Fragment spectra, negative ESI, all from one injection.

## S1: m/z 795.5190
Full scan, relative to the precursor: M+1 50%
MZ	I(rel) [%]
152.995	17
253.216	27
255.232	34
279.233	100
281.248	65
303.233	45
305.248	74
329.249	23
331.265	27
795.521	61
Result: Lipid: PG 38:5 (C44H77O10P, [M-H]-). tR 4.1 min. Collision energy 40.

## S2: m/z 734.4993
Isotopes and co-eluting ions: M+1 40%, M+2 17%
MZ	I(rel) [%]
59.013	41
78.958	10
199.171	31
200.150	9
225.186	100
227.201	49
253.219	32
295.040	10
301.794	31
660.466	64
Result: Composition C38H73NO10P-; not identified further. Class: Glycerophospholipids. tR 4.1 min. Collision energy 40.

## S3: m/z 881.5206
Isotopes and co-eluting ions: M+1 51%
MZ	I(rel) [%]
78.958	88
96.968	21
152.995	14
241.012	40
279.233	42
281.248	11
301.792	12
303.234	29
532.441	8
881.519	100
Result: PI 18:2_20:4, C47H79O13P, [M-H]-; phosphatidylinositol by its class-specific fragments. tR 4.1 min. Collision energy 40.

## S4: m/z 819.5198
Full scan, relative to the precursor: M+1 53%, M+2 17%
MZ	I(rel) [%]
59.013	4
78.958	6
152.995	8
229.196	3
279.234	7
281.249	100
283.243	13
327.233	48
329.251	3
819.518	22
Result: Fragments are those of a phosphatidylglycerol (or its isomer BMP). Mass fits PG 18:1_22:6, C46H77O10P, as [M-H]-. tR 4.1 min. Collision energy 40.

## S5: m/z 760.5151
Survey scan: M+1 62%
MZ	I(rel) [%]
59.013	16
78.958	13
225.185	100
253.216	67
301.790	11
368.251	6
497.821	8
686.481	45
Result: C40H75NO10P-; most likely C38H72NO8P as [M+CH3COO]-. No structure assigned. tR 4.1 min. Collision energy 40.

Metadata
Organism: Homo sapiens; Rickettsia parkeri
MS platform: Thermo Q Exactive HF hybrid Orbitrap
Preparation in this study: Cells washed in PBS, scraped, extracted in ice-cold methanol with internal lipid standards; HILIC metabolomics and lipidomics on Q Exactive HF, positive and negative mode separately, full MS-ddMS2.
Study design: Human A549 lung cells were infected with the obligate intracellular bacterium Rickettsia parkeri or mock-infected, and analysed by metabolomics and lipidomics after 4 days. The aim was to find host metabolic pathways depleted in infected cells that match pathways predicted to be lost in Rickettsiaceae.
Treatment: Rickettsia parkeri infection
Time: 4 days
Material: A549 cells
Strain: A549
Dataset: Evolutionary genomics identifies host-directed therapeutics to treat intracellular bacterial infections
